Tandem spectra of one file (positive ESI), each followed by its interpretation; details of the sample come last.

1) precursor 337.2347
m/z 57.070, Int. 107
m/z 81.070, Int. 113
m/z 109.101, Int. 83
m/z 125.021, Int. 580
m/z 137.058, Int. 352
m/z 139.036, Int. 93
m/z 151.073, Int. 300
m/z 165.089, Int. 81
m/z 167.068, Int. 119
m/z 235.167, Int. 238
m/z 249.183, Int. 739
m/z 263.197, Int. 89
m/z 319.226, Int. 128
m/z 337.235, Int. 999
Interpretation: C18H34NaO4+; most likely C18H34O4 as [M+Na]+. No structure assigned. Another ion of the same compound would help confirm this. Estimated probability 0.90. Observed at 154 s.
Peak assignments: 337.235 precursor; 319.226 C18H32NaO3+ (loss of H2O); 263.197 C15H28NaO2+ (loss of C3H6O2); 249.183 C14H26NaO2+ (loss of C4H8O2); 235.167 C13H24NaO2+; 167.068 C7H12NaO3+; 165.089 C8H14NaO2+; 151.073 C7H12NaO2+; 139.036 C5H8NaO3+; 137.058 C6H10NaO2+; 125.021 C4H6NaO3+; 109.101 C8H13+; 81.070 C6H9+; 57.070 C4H9+

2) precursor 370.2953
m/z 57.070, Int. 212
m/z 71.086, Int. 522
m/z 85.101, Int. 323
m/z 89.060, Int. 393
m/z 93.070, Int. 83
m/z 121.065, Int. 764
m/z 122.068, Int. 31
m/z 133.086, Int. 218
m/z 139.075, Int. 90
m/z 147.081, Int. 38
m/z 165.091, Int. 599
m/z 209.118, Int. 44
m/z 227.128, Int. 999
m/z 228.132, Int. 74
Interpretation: C21H40NO4+; most likely C21H36O4 as [M+NH4]+. No structure assigned. Likely class: Phenol ethers. Estimated probability 0.97. Observed at 157 s.
Ranked candidates for C21H36O4 [M+NH4]+: CCCCCCC(C)(C)c1ccc(OCCOCCOCCO)cc1, p=0.29; none of these, p=0.71
Peak assignments: 227.128 C12H19O4+; 165.091 C10H13O2+; 139.075 C8H11O2+; 121.065 C8H9O+; 93.070 C7H9+; 85.101 C6H13+; 71.086 C5H11+; 57.070 C4H9+

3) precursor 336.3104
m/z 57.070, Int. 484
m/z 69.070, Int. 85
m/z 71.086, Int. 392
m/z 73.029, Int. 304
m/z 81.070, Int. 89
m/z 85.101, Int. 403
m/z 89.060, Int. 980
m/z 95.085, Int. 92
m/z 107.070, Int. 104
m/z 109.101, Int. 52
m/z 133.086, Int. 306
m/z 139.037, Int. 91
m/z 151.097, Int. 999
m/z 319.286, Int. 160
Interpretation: Triethylene Glycol Monododecyl Ether, CCCCCCCCCCCCOCCOCCOCCO or a close isomer (C18H38O4, [M+NH4]+). Likely class: Organooxygen compounds. Estimated probability 0.96. Observed at 157 s.
Ranked candidates for C18H38O4 [M+NH4]+: Triethylene Glycol Monododecyl Ether, CCCCCCCCCCCCOCCOCCOCCO, p=0.39; 2-[2-[2-(10-methylundecoxy)ethoxy]ethoxy]ethanol, CC(C)CCCCCCCCCOCCOCCOCCO, p=0.03; none of these, p=0.58
Peak assignments: 319.286 C18H39O4+ (loss of NH3); 151.097 C6H15O4+; 109.101 C8H13+; 107.070 C4H11O3+; 95.085 C7H11+; 85.101 C6H13+; 81.070 C6H9+; 73.029 C3H5O2+; 71.086 C5H11+; 69.070 C5H9+; 57.070 C4H9+

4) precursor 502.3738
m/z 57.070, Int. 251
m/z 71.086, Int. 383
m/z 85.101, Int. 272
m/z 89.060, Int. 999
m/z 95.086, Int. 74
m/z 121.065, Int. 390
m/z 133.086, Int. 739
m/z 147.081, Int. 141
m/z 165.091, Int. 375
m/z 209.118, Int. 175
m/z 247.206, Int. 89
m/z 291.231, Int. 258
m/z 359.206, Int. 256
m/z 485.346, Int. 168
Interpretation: The ion is C27H52NO7+. Estimated probability 1.00. Observed at 158 s.
Peak assignments: 485.346 C27H49O7+ (loss of NH3); 359.206 C18H31O7+; 247.206 C17H27O+; 209.118 C12H17O3+; 165.091 C10H13O2+; 147.081 C10H11O+; 121.065 C8H9O+; 95.086 C7H11+; 85.101 C6H13+; 71.086 C5H11+; 57.070 C4H9+

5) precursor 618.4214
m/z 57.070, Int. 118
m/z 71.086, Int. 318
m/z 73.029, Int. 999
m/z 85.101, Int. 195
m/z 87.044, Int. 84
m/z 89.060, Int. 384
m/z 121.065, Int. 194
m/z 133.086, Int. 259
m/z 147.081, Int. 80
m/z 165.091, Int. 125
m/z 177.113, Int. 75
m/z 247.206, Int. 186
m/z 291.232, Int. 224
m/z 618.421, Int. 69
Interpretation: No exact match. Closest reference: Nonoxynol-9, CCCCCCCCCc1ccc(OCCOCCOCCOCCOCCOCCOCCOCCOCCO)cc1 ([M+NH4]+ 634.4525), shifted by -16.0313 (-CH4). That gives C32H56O10 ([M+NH4]+). The scaffold is a hypothesis. Observed at 159 s.
Peak assignments: 618.421 precursor; 291.232 C19H31O2+; 247.206 C17H27O+; 177.113 C8H17O4+; 165.091 C10H13O2+; 147.081 C10H11O+; 133.086 C6H13O3+; 121.065 C8H9O+; 89.060 C4H9O2+; 87.044 C4H7O2+; 85.101 C6H13+; 73.029 C3H5O2+; 71.086 C5H11+; 57.070 C4H9+

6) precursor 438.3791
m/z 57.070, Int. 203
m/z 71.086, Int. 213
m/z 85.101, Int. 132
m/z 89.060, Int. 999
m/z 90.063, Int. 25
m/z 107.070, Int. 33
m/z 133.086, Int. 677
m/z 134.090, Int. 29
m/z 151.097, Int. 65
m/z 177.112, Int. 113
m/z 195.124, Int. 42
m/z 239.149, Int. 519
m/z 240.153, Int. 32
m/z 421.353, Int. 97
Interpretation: C23H52NO6+; most likely C23H48O6 as [M+NH4]+. No structure assigned. Likely class: Organooxygen compounds. Estimated probability 0.91. Observed at 161 s.
Ranked candidates for C23H48O6 [M+NH4]+: 2-[2-[2-[2-(2-tridecoxyethoxy)ethoxy]ethoxy]ethoxy]ethanol, CCCCCCCCCCCCCOCCOCCOCCOCCOCCO, p=0.30; CCCCCCCCCCCC(C)OCCOCCOCCOCCOCCO (in silico), p=0.07; none of these, p=0.63
Peak assignments: 421.353 C23H49O6+ (loss of NH3); 239.149 C10H23O6+; 195.124 C8H19O5+; 151.097 C6H15O4+; 85.101 C6H13+; 71.086 C5H11+; 57.070 C4H9+

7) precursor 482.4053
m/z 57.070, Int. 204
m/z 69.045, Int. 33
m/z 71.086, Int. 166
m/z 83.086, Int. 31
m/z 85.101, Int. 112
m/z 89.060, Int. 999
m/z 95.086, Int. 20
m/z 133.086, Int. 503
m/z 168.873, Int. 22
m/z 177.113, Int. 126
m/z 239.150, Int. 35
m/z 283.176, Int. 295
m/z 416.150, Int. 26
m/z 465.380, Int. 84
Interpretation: C25H56NO7+; most likely C25H52O7 as [M+NH4]+. No structure assigned. Likely class: Organooxygen compounds. Estimated probability 0.98. Observed at 162 s.
Ranked candidates for C25H52O7 [M+NH4]+: CCCCCCCCCCCCCOCCOCCOCCOCCOCCOCCO, p=0.30; CC(C)CCCCCCCCCCOCCOCCOCCOCCOCCOCCO, p=0.11; none of these, p=0.59
Peak assignments: 465.380 C25H53O7+ (loss of NH3); 283.176 C12H27O7+; 85.101 C6H13+; 71.086 C5H11+; 57.070 C4H9+

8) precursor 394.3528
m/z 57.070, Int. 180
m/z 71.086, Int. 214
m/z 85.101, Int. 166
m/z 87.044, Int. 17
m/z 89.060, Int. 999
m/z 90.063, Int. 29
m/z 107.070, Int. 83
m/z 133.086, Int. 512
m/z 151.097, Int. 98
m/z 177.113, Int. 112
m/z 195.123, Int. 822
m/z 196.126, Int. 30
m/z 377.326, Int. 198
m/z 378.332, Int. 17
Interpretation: C21H48NO5+; most likely C21H44O5 as [M+NH4]+. No structure assigned. Likely class: Organooxygen compounds. Estimated probability 0.99. Observed at 162 s.
Ranked candidates for C21H44O5 [M+NH4]+: 2-[2-[2-(2-tridecoxyethoxy)ethoxy]ethoxy]ethanol, CCCCCCCCCCCCCOCCOCCOCCOCCO, p=0.30; 2-[2-[2-[2-(11-methyldodecoxy)ethoxy]ethoxy]ethoxy]ethanol, CC(C)CCCCCCCCCCOCCOCCOCCOCCO, p=0.05; none of these, p=0.65
Peak assignments: 377.326 C21H45O5+ (loss of NH3); 195.123 C8H19O5+; 151.097 C6H15O4+; 107.070 C4H11O3+; 85.101 C6H13+; 71.086 C5H11+; 57.070 C4H9+

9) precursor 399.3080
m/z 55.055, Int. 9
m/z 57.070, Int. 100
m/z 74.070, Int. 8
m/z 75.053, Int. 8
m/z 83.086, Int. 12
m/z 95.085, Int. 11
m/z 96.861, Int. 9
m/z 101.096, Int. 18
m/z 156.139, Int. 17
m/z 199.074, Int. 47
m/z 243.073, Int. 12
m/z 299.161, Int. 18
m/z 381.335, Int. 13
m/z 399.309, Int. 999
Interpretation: C21H44NaO5+; most likely C21H44O5 as [M+Na]+. No structure assigned. Another ion of the same compound would help confirm this. Estimated probability 0.92. Observed at 163 s.
Peak assignments: 399.309 precursor; 101.096 C6H13O+; 95.085 C7H11+; 83.086 C6H11+; 57.070 C4H9+; 55.055 C4H7+

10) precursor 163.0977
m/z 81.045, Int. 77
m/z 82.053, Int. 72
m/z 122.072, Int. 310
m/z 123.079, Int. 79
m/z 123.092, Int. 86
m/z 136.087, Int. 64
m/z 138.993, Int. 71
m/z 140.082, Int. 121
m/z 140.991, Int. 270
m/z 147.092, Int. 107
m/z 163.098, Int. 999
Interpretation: The ion is C8H11N4+. Estimated probability 0.98. Observed at 178 s.
Peak assignments: 163.098 precursor; 136.087 C7H10N3+ (loss of HCN); 123.092 C7H11N2+ (loss of CN2); 123.079 C6H9N3+•; 122.072 C6H8N3+ (loss of C2H3N); 81.045 C4H5N2+ (loss of C4H6N2)

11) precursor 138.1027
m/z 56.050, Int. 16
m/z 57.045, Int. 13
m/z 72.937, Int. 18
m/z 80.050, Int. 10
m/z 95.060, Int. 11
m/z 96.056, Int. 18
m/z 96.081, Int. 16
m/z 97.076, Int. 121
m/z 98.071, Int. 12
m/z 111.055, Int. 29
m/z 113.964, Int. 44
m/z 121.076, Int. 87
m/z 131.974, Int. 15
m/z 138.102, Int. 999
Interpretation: The ion is C7H12N3+. Estimated probability 1.00. Observed at 182 s.
Peak assignments: 138.102 precursor; 121.076 C7H9N2+ (loss of NH3); 98.071 C4H8N3+ (loss of C3H4); 97.076 C5H9N2+ (loss of C2H3N); 96.081 C6H10N+ (loss of CH2N2); 96.056 C4H6N3+ (loss of C3H6); 95.060 C5H7N2+ (loss of C2H5N); 80.050 C5H6N+ (loss of C2H6N2); 57.045 C2H5N2+ (loss of C5H7N); 56.050 C3H6N+ (loss of C4H6N2)

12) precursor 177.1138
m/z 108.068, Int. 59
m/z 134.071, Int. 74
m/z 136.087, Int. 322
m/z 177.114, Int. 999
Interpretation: The ion is C9H13N4+. Estimated probability 0.95. Observed at 191 s.
Peak assignments: 177.114 precursor; 136.087 C7H10N3+ (loss of C2H3N); 134.071 C7H8N3+ (loss of C2H5N); 108.068 C6H8N2+•

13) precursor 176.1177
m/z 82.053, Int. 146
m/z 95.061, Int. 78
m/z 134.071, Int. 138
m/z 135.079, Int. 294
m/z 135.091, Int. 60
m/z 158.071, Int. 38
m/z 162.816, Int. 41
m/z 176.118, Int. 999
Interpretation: The ion is C10H14N3+. Estimated probability 1.00. Observed at 192 s.
Peak assignments: 176.118 precursor; 135.091 C8H11N2+ (loss of C2H3N); 135.079 C7H9N3+•; 134.071 C7H8N3+ (loss of C3H6); 95.061 C5H7N2+ (loss of C5H7N)

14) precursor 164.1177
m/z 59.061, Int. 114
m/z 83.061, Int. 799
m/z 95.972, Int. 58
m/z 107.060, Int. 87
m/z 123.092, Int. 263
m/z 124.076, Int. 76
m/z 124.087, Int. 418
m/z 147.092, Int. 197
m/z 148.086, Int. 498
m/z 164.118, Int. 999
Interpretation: The ion is C9H14N3+. Estimated probability 1.00. Observed at 199 s.
Peak assignments: 164.118 precursor; 148.086 C8H10N3+ (loss of CH4); 147.092 C9H11N2+ (loss of NH3); 124.087 C6H10N3+ (loss of C3H4); 123.092 C7H11N2+ (loss of C2H3N); 107.060 C6H7N2+ (loss of C3H7N); 83.061 C4H7N2+ (loss of C5H7N); 59.061 C2H7N2+

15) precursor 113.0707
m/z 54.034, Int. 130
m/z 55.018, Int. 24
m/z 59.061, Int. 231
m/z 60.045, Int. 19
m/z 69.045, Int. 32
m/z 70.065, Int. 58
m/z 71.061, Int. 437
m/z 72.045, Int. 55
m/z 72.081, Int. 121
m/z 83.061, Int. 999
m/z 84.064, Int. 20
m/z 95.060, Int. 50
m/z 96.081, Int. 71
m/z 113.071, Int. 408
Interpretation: C5H9N2O+; most likely C5H8N2O as [M+H]+. No structure assigned. Estimated probability 0.92. Observed at 199 s.
Peak assignments: 113.071 precursor; 95.060 C5H7N2+ (loss of H2O); 83.061 C4H7N2+ (loss of CH2O); 72.045 C3H6NO+ (loss of C2H3N); 71.061 C3H7N2+ (loss of C2H2O); 70.065 C4H8N+ (loss of HNCO); 59.061 C2H7N2+ (loss of C3H2O); 54.034 C3H4N+ (loss of C2H5NO)

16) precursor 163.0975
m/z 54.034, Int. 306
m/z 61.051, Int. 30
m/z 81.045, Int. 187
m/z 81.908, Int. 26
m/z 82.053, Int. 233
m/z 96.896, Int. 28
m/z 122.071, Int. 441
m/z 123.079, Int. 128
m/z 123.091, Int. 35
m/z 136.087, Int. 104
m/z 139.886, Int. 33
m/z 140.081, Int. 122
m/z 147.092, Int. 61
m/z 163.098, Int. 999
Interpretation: The ion is C8H11N4+. Estimated probability 1.00. Observed at 199 s.
Peak assignments: 163.098 precursor; 136.087 C7H10N3+ (loss of HCN); 123.091 C7H11N2+ (loss of CN2); 123.079 C6H9N3+•; 122.071 C6H8N3+ (loss of C2H3N); 81.045 C4H5N2+ (loss of C4H6N2); 54.034 C3H4N+

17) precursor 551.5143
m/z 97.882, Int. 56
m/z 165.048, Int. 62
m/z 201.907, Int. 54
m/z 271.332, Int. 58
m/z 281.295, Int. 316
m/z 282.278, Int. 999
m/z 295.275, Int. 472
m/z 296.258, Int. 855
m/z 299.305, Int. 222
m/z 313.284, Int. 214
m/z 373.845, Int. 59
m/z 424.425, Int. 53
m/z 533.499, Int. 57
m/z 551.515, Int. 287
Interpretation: Best ion formula, uncertain: C34H67N2O3+. Estimated probability 0.84. Observed at 202 s.
Peak assignments: 551.515 precursor; 313.284 C18H37N2O2+; 299.305 C18H39N2O+; 296.258 C18H34NO2+; 295.275 C18H35N2O+; 282.278 C18H36NO+; 281.295 C18H37N2+

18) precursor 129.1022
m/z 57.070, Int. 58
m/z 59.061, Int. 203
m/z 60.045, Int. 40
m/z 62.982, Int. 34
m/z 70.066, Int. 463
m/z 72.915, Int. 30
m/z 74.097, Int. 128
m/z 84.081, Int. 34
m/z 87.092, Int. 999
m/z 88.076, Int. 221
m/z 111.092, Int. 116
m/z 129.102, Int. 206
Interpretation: C6H13N2O+; most likely C6H12N2O as [M+H]+. No structure assigned. Estimated probability 0.97. Observed at 215 s.
Peak assignments: 129.102 precursor; 111.092 C6H11N2+ (loss of H2O); 88.076 C4H10NO+ (loss of C2H3N); 87.092 C4H11N2+ (loss of C2H2O); 74.097 C4H12N+ (loss of C2HNO); 70.066 C4H8N+ (loss of C2H5NO); 60.045 C2H6NO+ (loss of C4H7N); 59.061 C2H7N2+ (loss of C4H6O); 57.070 C4H9+ (loss of C2H4N2O)

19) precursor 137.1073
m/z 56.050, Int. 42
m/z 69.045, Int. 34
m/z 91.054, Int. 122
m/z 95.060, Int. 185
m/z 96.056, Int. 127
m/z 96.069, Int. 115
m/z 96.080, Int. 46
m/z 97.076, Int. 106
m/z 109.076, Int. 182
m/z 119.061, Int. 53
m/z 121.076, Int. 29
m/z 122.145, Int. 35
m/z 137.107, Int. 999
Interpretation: The ion is C8H13N2+. Estimated probability 0.95. Observed at 216 s.
Ranked candidates for C8H12N2 [M+H]+: 3,5-dimethyl-1-prop-2-enylpyrazole, C=CCn1nc(C)cc1C, p=0.10; 2,5-dimethyl-1-prop-2-enylimidazole, C=CCn1c(C)cnc1C, p=0.06; 2,4-dimethyl-1-prop-2-enylimidazole, C=CCn1cc(C)nc1C, p=0.03; none of these, p=0.81
Peak assignments: 137.107 precursor; 121.076 C7H9N2+ (loss of CH4); 109.076 C6H9N2+ (loss of C2H4); 97.076 C5H9N2+ (loss of C3H4); 96.080 C6H10N+ (loss of C2H3N); 95.060 C5H7N2+ (loss of C3H6); 91.054 C7H7+ (loss of CH6N2); 69.045 C3H5N2+ (loss of C5H8); 56.050 C3H6N+ (loss of C5H7N)

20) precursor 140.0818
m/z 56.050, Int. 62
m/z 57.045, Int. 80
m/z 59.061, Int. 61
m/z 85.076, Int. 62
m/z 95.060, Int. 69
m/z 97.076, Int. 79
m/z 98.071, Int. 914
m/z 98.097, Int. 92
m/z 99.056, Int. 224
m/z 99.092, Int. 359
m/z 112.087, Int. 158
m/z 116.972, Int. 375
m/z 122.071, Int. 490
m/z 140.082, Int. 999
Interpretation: The ion is C6H10N3O+. Estimated probability 0.99. Observed at 218 s.
Peak assignments: 140.082 precursor; 122.071 C6H8N3+ (loss of H2O); 112.087 C5H10N3+ (loss of CO); 99.056 C4H7N2O+ (loss of C2H3N); 98.071 C4H8N3+ (loss of C2H2O); 97.076 C5H9N2+ (loss of HNCO); 95.060 C5H7N2+ (loss of CH3NO); 85.076 C4H9N2+ (loss of C2HNO); 59.061 C2H7N2+ (loss of C4H3NO); 57.045 C2H5N2+ (loss of C4H5NO); 56.050 C3H6N+ (loss of C3H4N2O)

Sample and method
Sample origin: Rattus norvegicus
Mass spectrometer: maXis
This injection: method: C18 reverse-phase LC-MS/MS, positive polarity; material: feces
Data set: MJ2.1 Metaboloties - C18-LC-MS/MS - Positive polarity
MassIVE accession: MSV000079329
